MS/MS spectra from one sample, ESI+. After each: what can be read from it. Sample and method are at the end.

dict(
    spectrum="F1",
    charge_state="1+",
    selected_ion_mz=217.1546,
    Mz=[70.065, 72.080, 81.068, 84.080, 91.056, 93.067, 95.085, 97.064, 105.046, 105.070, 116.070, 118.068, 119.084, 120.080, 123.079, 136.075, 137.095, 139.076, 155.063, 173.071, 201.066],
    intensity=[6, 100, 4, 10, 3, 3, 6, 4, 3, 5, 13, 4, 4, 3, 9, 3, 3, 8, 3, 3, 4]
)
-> C10H21N2O3+; most likely C10H20N2O3 as [M+H]+. No structure assigned. Retention time: 27 s.
Possible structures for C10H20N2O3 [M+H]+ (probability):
  Valylvaline, CC(C)C(N)C(=O)NC(C(=O)O)C(C)C: 16%
  none of these: 84%

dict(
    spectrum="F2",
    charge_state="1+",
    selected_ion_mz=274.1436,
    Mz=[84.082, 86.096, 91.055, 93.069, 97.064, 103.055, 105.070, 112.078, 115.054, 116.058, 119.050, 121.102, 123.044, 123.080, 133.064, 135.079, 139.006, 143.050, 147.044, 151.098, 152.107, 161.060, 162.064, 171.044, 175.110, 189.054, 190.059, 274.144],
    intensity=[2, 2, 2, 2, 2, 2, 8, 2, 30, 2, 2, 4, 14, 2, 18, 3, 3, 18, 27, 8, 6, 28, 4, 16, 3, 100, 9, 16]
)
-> Ion formula C16H20NO3+; adduct and structure open. Retention time: 290 s.

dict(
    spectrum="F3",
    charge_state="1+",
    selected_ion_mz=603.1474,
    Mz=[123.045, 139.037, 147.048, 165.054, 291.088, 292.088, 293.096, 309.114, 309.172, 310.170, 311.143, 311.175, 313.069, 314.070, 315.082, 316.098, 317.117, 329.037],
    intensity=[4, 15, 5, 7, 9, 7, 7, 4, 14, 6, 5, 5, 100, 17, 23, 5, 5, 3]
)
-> Ion formula C30H28NaO12+; adduct and structure open. Class: Flavonoids. Retention time: 188 s.

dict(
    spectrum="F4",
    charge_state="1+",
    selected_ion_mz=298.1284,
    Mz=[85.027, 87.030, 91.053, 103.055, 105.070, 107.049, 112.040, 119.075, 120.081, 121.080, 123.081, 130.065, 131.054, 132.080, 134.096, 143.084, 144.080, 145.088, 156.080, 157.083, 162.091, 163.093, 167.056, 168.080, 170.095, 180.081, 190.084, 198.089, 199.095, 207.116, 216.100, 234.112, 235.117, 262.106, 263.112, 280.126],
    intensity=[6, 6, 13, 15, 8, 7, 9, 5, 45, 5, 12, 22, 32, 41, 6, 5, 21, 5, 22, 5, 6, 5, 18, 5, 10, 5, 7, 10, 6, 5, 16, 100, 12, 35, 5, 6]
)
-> C14H20NO6+; most likely C14H19NO6 as [M+H]+. No structure assigned. Class: Carboxylic acids and derivatives. Retention time: 36 s.
Possible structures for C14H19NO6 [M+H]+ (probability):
  O=C(O)C(Cc1ccccc1)NCC1(O)OCC(O)C1O: 28%
  O=CC(NC(Cc1ccccc1)C(=O)O)C(O)C(O)CO (in silico): 5%
  O=C(O)C(Cc1ccccc1)N=CC(O)C(O)C(O)CO (in silico): 3%
  none of these: 64%

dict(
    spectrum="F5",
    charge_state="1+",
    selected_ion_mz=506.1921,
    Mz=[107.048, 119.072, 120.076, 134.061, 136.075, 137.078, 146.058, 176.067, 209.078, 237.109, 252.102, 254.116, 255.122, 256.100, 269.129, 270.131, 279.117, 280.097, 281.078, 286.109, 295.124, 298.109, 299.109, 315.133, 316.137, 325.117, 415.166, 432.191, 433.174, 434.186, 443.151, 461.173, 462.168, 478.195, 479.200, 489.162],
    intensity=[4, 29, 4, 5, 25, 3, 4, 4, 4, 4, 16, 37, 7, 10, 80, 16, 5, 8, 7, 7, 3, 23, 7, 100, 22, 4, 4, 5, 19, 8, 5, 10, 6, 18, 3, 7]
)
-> C27H28N3O7+; most likely C27H27N3O7 as [M+H]+. No structure assigned. Class: Carboxylic acids and derivatives. Retention time: 195 s.
Possible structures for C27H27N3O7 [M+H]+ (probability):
  NC1Cc2ccc(O)c(c2)Oc2ccc(cc2)CC(C(=O)O)NC(=O)C(Cc2ccc(O)cc2)NC1=O (in silico): 14%
  NC1Cc2ccc(cc2)Oc2cc(ccc2O)CC(C(=O)O)N=C(O)C(Cc2ccc(O)cc2)N=C1O (in silico): 3%
  none of these: 83%

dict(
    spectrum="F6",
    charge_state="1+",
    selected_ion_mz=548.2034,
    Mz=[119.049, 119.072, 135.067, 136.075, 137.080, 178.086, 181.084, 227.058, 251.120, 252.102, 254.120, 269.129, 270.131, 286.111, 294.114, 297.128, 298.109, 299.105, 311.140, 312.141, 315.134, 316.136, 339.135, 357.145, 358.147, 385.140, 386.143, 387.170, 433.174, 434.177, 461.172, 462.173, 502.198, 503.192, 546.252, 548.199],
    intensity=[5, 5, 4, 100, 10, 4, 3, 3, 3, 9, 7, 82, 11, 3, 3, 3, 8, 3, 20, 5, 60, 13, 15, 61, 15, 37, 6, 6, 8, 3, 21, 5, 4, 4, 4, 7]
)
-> C29H30N3O8+; most likely C29H29N3O8 as [M+H]+. No structure assigned. Class: Carboxylic acids and derivatives. Retention time: 240 s.
Possible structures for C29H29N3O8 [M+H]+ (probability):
  CC(=O)NC1Cc2ccc(cc2)Oc2cc(ccc2O)CC(C(=O)O)N=C(O)C(Cc2ccc(O)cc2)N=C1O: 18%
  CC(=O)NC1Cc2cccc(c2)Oc2cc(ccc2O)CC(C(=O)O)NC(=O)C(Cc2ccc(O)cc2)NC1=O: 15%
  none of these: 67%

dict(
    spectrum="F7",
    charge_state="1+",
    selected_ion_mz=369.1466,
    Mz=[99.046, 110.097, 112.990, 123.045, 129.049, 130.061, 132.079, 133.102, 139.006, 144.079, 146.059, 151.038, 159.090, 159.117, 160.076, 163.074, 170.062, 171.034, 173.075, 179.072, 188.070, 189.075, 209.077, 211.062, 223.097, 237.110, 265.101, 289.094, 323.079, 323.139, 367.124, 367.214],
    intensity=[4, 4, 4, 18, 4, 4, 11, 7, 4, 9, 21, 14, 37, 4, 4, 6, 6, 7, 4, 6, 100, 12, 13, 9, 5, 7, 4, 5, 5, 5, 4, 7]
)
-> C20H21N2O5+; most likely C20H20N2O5 as [M+H]+. No structure assigned. Class: Carboxylic acids and derivatives. Retention time: 257 s.
Possible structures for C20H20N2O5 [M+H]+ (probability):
  O=C(CCc1ccc(O)c(O)c1)NC(Cc1c[nH]c2ccccc12)C(=O)O (in silico): 20%
  none of these: 80%

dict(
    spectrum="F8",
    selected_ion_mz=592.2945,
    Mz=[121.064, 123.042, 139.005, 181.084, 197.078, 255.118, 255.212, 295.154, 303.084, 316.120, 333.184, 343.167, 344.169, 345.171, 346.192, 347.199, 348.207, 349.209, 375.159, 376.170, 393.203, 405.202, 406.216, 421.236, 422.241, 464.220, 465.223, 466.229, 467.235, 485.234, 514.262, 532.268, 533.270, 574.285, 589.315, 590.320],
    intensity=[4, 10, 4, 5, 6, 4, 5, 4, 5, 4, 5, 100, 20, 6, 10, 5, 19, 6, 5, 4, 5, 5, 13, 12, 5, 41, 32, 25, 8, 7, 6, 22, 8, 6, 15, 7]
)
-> No annotation. Retention time: 288 s.

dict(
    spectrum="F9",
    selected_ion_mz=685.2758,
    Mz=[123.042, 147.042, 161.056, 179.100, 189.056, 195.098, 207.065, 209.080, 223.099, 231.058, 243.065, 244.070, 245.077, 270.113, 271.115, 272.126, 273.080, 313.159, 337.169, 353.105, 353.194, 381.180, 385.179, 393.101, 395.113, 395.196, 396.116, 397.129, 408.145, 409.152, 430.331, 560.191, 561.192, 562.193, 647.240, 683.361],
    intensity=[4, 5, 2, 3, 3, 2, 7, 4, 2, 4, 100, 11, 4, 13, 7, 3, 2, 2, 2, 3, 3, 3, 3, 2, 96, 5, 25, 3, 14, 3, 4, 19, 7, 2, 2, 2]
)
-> No annotation. Retention time: 280 s.

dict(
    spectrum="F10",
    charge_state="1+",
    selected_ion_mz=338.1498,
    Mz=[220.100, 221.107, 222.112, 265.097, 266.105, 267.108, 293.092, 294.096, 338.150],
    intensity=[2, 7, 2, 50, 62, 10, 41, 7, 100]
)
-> Putatively Zolpidem carboxylic acid (C19H19N3O3, [M+H]+): Cc1ccc2nc(-c3ccc(C(=O)O)cc3)c(CC(=O)N(C)C)n2c1. Compound class: Organoheterocyclic compounds / Azoles. Retention time: 205 s.

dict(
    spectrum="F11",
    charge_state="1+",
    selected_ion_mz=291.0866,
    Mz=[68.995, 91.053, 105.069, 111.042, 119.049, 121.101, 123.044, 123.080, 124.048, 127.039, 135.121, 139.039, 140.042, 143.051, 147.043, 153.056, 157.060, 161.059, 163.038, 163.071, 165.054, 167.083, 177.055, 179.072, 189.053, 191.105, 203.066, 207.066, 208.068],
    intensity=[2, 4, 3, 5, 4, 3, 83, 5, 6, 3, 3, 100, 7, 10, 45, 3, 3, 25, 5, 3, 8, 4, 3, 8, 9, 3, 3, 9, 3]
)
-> [M+H]+ of epicatechin (C15H14O6); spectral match. Oc1cc(O)c2c(c1)OC(c1ccc(O)c(O)c1)C(O)C2 The spectrum does not separate it from 3`,4,4`,5,7-Pentahydroxyflavan (Oc1cc(O)c2c(c1)OC(c1ccc(O)c(O)c1)CC2O). Class: Flavonoids. Retention time: 107 s.

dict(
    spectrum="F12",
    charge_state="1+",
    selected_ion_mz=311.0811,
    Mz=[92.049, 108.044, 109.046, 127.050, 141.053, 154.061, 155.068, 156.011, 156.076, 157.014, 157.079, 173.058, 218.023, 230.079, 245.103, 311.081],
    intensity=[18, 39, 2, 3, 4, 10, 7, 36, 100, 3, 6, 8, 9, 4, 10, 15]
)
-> Ion formula C12H15N4O4S+; adduct and structure open. Class: Benzene and substituted derivatives. Retention time: 261 s.

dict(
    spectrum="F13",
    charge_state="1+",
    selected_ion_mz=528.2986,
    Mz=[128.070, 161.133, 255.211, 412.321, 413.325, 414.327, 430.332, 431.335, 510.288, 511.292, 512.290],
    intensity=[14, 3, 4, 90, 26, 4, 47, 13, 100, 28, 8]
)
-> C27H46NO7S+; most likely C27H45NO7S as [M+H]+. No structure assigned. Class: Steroids and steroid derivatives. Retention time: 241 s.

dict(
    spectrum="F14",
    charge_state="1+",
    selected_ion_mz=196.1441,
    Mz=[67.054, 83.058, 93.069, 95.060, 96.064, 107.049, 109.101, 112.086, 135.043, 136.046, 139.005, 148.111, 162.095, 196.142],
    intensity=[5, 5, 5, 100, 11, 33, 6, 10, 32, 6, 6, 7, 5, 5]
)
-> C10H18N3O+; most likely C10H17N3O as [M+H]+. No structure assigned. Class: Fatty Acyls. Retention time: 47 s.

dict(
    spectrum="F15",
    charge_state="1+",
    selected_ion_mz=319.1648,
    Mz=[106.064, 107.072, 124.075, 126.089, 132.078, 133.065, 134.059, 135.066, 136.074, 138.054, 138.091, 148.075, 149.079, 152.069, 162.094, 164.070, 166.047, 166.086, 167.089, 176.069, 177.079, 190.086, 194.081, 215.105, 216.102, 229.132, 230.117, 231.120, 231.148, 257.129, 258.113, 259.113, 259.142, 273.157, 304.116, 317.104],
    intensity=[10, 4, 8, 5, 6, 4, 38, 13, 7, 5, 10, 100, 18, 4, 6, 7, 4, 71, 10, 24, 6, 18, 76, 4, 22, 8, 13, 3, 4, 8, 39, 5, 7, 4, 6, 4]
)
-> C17H23N2O4+; most likely C17H22N2O4 as [M+H]+. No structure assigned. Retention time: 260 s.

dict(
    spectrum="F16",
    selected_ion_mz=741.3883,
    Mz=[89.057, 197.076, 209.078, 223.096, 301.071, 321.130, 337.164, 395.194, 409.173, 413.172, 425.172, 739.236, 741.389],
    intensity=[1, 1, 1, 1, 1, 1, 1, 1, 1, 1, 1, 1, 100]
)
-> No annotation. Retention time: 242 s.

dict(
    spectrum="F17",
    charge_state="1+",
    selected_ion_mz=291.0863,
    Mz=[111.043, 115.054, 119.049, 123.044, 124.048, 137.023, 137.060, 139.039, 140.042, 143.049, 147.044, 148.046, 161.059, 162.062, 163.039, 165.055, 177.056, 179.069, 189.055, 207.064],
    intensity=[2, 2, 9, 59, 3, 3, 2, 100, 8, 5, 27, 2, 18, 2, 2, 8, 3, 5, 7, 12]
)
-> Level 2: epicatechin | C15H14O6 | [M+H]+ | Oc1cc(C2Oc3cc(O)cc(O)c3CC2O)ccc1O The isomer 3`,4,4`,5,7-Pentahydroxyflavan (Oc1cc(O)c2c(c1)OC(c1ccc(O)c(O)c1)CC2O) fits about as well. Retention time: 187 s.

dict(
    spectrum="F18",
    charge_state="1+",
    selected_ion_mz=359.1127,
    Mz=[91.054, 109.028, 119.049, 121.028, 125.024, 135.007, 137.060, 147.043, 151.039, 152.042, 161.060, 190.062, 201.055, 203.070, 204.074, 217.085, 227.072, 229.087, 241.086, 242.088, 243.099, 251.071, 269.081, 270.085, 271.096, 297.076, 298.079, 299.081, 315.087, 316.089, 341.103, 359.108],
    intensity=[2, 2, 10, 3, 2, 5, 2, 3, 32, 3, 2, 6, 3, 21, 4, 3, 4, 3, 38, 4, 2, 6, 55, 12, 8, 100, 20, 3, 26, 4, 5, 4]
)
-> C19H19O7+; most likely C19H18O7 as [M+H]+. No structure assigned. Retention time: 253 s.

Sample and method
Organism listed for the study: Homo sapiens
Acquired on: maXis
Sample metadata: extract: ethanol; method: C18 RP-UHPLC, positive polarity, Bruker maXis Impact
Dataset: CIAO C18-LC-MS/MS Positive Polarity
Tags: fecal, plasma, food
